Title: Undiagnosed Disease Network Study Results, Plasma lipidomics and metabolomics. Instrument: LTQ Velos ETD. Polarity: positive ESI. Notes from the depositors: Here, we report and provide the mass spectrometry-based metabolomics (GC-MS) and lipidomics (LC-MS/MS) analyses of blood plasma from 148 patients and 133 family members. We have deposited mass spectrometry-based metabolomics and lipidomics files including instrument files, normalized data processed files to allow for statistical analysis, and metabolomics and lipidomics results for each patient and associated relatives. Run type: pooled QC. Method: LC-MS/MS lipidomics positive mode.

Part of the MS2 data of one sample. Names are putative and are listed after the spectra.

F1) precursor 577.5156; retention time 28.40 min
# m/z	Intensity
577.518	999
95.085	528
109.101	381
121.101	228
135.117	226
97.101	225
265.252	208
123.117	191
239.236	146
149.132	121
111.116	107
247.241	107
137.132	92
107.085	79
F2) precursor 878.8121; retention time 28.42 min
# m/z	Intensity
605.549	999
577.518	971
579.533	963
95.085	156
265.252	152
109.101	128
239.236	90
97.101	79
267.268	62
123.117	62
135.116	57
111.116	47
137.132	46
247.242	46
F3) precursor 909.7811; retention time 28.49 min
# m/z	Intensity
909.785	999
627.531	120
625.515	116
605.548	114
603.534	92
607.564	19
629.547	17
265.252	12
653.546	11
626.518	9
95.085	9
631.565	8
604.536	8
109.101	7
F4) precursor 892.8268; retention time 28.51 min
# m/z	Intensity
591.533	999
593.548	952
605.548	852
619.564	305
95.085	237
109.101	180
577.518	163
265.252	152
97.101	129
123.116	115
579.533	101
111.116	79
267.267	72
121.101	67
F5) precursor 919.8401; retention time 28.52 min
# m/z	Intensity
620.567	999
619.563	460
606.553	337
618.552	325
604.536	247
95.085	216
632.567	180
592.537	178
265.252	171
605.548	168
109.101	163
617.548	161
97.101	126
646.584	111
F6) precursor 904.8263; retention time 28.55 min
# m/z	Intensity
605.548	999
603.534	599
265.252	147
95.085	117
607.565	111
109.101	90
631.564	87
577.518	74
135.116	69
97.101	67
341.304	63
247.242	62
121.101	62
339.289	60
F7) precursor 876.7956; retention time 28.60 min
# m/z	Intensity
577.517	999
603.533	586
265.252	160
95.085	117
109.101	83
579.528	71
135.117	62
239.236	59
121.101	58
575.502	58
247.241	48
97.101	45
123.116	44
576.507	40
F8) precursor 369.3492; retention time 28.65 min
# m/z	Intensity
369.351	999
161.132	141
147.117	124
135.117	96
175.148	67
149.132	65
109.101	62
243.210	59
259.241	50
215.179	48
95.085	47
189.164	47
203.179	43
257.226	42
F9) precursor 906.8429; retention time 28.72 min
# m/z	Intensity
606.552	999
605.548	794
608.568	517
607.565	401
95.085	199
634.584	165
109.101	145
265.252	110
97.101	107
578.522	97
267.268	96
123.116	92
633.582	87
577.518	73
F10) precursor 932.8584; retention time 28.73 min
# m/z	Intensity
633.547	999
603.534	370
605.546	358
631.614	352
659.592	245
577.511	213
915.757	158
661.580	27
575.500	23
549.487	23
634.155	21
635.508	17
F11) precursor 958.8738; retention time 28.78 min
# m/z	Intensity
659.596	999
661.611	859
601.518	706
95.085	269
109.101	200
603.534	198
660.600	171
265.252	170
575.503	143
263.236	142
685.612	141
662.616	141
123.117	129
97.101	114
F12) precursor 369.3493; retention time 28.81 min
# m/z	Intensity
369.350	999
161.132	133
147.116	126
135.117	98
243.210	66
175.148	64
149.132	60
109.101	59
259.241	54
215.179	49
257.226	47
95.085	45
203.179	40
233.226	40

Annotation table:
F1 (577.5156): Ion formula C37H69O4+; adduct and structure open. Likely class: Glycerolipids.
F2 (878.8121): Lipid: TG 52:1 (C55H104O6, [M+NH4]+).
F3 (909.7811): Fragment formulas: 653.546 C41H74NaO4+, 631.565 C41H75O4+, 625.515 C39H70NaO4+, 603.534 C39H71O4+, 265.252 C18H33O+, 95.085 C7H11+. C57H106NaO6+; most likely C57H106O6 as [M+Na]+. No structure assigned. Likely class: Glycerolipids. Confidence 0.99.
F4 (892.8268): Lipid: TG 53:1 (C56H106O6, [M+NH4]+).
F5 (919.8401): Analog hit: TG 53:2 | [M+NH4]+ | delta +29.0265 | +CH3N. 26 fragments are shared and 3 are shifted. Formula C57H107NO6, [M+NH4]+. Treat the relationship as a lead only.
F6 (904.8263): Lipid: TG 54:2 (C57H106O6, [M+NH4]+).
F7 (876.7956): Level 3: TG 52:2 | C55H102O6 | [M+NH4]+.
F8 (369.3492): Ion formula C27H45+; adduct and structure open. Likely class: Steroids and steroid derivatives.
F9 (906.8429): [M+NH4]+ of TG 54:1, C57H108O6 (rule-based lipid annotation). Sum composition; the individual chains are not resolved.
F10 (932.8584): [M+NH4]+ of TG 56:2, C59H110O6 (rule-based lipid annotation).
F11 (958.8738): Main product ions: 661.611 C43H81O4+, 659.596 C43H79O4+, 601.518 C39H69O4+, 95.085 C7H11+. [M+NH4]+ of TG 58:3, C61H112O6 (rule-based lipid annotation).
F12 (369.3493): Fragments: 243.210 C18H27+, 161.132 C12H17+, 147.116 C11H15+, 135.117 C10H15+. Ion formula C27H45+; adduct and structure open. Likely class: Steroids and steroid derivatives. Confidence 1.00.
